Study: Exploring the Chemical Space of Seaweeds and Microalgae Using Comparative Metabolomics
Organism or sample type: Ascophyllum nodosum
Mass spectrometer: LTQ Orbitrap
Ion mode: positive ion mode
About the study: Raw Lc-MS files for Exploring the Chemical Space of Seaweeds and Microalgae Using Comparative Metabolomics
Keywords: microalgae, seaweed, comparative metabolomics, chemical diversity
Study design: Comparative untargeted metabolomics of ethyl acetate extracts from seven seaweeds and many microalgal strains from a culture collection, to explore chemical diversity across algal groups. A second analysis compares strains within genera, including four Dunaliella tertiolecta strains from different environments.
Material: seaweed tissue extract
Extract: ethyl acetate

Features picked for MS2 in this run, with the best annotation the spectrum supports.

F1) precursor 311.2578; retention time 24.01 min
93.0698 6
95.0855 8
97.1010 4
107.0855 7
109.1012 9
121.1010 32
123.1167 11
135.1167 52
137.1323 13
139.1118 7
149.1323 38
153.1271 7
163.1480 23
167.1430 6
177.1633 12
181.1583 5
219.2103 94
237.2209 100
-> Composition C19H35O3+; not identified further. Confidence 1.00.

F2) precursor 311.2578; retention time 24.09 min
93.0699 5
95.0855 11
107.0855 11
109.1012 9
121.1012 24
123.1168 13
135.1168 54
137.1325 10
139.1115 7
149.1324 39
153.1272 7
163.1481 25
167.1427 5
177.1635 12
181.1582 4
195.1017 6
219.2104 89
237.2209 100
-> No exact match. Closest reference: MG 18:1 ([M+H-H2O]+ 339.2894), shifted by -28.0313 (-C2H4). Ion formula C19H35O3+. The link is tentative.

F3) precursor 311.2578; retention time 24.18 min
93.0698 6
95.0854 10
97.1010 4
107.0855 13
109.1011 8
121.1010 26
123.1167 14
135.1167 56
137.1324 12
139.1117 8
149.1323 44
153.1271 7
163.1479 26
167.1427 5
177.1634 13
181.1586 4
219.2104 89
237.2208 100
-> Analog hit: MG 18:1 | [M+H-H2O]+ | delta -28.0313 | -C2H4. Ion formula C19H35O3+. The scaffold is a hypothesis.

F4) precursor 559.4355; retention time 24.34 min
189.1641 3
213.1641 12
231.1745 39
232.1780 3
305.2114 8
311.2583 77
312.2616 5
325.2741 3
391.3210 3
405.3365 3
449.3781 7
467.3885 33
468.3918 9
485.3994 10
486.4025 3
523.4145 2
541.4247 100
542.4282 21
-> Composition C35H59O5+; not identified further. Confidence 0.98.

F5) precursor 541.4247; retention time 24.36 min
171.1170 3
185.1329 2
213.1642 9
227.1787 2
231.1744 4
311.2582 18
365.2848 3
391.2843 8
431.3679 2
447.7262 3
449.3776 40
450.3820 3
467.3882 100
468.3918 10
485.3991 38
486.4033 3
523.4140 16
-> Best ion formula, uncertain: C35H57O4+. This ion alone may not settle the call. Confidence 0.84. Possibly an in-source product of F4.

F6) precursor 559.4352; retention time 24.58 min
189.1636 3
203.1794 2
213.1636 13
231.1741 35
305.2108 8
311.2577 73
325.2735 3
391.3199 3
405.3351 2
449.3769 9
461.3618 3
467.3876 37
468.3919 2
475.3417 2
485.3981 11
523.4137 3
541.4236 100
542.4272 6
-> Best ion formula, uncertain: C35H59O5+.

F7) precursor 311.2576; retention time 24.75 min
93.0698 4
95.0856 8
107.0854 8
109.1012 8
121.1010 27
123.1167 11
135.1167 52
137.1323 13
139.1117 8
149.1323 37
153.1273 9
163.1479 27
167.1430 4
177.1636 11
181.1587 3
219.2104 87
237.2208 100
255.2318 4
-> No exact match. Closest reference: MG 18:1 ([M+H-H2O]+ 339.2894), shifted by -28.0313 (-C2H4). Ion formula C19H35O3+. The formula is firmer than the structure.

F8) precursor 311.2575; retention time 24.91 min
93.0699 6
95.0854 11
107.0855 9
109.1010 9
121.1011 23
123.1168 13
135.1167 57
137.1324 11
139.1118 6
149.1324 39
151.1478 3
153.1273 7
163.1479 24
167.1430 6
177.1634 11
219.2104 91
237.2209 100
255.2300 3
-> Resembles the [M+H-H2O]+ spectrum of MG 18:1 (m/z 339.2894); the precursor differs by -C2H4. That gives C19H35O3+. The link is tentative.

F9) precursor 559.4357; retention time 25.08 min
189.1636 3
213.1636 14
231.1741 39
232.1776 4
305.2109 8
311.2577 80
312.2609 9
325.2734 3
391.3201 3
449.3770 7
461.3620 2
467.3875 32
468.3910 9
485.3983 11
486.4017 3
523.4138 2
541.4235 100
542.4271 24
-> Composition C35H59O5+; not identified further. Class: Glycerolipids. Confidence 0.98.

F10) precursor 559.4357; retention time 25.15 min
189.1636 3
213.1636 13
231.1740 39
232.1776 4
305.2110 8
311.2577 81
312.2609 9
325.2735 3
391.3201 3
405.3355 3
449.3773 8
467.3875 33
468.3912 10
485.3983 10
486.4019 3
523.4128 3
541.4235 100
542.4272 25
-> Composition C35H59O5+; not identified further. Confidence 0.98.

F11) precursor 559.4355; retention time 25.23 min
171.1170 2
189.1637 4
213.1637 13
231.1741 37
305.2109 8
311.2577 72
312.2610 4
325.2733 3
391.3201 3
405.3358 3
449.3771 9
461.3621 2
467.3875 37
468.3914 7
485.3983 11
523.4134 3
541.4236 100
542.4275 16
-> Composition C35H59O5+; not identified further. Class: Glycerolipids. Confidence 0.98.

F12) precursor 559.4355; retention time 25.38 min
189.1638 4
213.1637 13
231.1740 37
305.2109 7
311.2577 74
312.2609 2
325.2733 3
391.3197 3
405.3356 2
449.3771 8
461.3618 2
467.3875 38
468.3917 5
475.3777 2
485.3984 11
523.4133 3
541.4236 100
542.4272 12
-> Composition C35H59O5+; not identified further. Class: Glycerolipids. Confidence 0.98.

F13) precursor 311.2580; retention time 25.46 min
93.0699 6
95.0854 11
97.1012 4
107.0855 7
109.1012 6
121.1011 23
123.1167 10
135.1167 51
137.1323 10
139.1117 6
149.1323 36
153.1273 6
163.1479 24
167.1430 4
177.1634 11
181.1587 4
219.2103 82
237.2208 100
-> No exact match. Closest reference: MG 18:1 ([M+H-H2O]+ 339.2894), shifted by -28.0313 (-C2H4). Ion formula C19H35O3+. The link is tentative.

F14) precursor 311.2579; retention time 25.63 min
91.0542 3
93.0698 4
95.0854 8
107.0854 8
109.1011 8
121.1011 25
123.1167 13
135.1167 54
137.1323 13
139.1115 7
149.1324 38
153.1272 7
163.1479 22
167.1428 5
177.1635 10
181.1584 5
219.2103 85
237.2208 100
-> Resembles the [M+H-H2O]+ spectrum of MG 18:1 (m/z 339.2894); the precursor differs by -C2H4. Ion formula C19H35O3+. Treat the relationship as a lead only.

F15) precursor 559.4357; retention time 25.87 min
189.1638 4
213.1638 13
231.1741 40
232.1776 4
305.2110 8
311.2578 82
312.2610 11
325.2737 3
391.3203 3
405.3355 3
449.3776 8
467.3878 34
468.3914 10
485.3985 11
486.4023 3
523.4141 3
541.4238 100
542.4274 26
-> Composition C35H59O5+; not identified further. Class: Glycerolipids. Confidence 0.98.

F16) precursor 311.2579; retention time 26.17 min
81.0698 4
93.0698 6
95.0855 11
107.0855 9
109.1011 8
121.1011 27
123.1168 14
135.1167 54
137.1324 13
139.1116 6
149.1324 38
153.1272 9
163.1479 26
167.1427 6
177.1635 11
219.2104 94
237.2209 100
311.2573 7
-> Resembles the [M+H-H2O]+ spectrum of MG 18:1 (m/z 339.2894); the precursor differs by -C2H4. Ion formula C19H35O3+. Treat the relationship as a lead only.

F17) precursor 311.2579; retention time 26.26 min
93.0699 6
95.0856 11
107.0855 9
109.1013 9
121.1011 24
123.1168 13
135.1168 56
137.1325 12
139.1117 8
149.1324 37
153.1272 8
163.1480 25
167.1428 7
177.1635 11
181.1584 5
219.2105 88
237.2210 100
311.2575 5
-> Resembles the [M+H-H2O]+ spectrum of MG 18:1 (m/z 339.2894); the precursor differs by -C2H4. That gives C19H35O3+. Treat the relationship as a lead only.

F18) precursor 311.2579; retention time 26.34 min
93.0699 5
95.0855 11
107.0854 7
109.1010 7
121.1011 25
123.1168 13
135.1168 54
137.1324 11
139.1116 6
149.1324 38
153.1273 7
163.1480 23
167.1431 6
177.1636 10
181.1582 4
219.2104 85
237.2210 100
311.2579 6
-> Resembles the [M+H-H2O]+ spectrum of MG 18:1 (m/z 339.2894); the precursor differs by -C2H4. That gives C19H35O3+. The scaffold is a hypothesis.

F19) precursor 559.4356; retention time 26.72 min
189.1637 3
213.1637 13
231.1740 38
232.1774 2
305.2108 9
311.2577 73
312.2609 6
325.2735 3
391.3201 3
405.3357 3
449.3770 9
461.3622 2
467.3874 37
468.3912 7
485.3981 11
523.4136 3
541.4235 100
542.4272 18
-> Composition C35H59O5+; not identified further. Class: Glycerolipids. Confidence 0.98.

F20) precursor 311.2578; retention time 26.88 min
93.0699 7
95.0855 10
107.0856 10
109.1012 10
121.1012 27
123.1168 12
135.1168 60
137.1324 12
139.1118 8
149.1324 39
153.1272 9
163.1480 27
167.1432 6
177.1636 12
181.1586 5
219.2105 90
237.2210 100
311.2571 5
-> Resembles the [M+H-H2O]+ spectrum of MG 18:1 (m/z 339.2894); the precursor differs by -C2H4. That gives C19H35O3+. The link is tentative.

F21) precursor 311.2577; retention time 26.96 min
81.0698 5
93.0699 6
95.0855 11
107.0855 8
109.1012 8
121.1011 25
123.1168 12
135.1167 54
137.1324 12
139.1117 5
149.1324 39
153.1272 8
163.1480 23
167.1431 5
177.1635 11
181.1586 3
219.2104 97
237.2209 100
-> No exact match. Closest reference: MG 18:1 ([M+H-H2O]+ 339.2894), shifted by -28.0313 (-C2H4). That gives C19H35O3+. The link is tentative.

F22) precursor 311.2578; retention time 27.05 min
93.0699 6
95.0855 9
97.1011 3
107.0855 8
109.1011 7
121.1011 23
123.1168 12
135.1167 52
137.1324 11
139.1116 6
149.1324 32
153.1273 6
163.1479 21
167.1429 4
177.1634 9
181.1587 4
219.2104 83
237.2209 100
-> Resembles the [M+H-H2O]+ spectrum of MG 18:1 (m/z 339.2894); the precursor differs by -C2H4. Ion formula C19H35O3+. Treat the relationship as a lead only.

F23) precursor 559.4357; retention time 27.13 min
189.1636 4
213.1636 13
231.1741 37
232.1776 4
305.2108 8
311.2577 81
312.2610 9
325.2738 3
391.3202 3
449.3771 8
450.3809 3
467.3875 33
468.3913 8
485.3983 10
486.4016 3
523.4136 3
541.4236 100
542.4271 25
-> Composition C35H59O5+; not identified further. Class: Glycerolipids. Confidence 0.98.

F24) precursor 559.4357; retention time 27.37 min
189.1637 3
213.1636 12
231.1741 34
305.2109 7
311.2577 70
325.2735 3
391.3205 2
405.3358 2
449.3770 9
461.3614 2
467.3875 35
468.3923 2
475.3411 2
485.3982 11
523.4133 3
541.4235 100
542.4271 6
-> Best ion formula, uncertain: C35H59O5+.

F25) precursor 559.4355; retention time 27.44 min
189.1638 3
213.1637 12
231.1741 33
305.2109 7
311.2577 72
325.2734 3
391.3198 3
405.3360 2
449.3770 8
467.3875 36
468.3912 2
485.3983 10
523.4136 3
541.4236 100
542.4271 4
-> Best ion formula, uncertain: C35H59O5+.

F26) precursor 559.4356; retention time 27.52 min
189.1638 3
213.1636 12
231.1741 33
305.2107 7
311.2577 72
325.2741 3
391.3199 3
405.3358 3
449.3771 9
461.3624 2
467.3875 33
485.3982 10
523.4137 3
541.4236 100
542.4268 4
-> Best ion formula, uncertain: C35H59O5+.

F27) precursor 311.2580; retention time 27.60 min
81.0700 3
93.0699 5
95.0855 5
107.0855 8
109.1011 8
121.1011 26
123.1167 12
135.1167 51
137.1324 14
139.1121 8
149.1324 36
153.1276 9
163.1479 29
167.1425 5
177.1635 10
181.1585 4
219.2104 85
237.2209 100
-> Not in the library, but it fragments like FA 16:1 methyl ester offset by +42.0106 = +C2H2O. So [M+H]+ of C19H34O3. The formula is firmer than the structure.

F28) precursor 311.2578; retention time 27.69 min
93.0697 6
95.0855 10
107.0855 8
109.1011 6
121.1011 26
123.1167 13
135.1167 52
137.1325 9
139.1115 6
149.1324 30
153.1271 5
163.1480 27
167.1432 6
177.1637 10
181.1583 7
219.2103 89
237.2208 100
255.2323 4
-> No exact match. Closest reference: MG 18:1 ([M+H-H2O]+ 339.2894), shifted by -28.0313 (-C2H4). Ion formula C19H35O3+. The link is tentative.

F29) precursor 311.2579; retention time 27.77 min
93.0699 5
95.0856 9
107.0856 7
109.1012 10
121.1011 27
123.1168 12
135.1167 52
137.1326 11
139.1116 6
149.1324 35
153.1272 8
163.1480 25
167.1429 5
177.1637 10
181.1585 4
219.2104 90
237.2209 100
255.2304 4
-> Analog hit: MG 18:1 | [M+H-H2O]+ | delta -28.0313 | -C2H4. Ion formula C19H35O3+. The scaffold is a hypothesis.
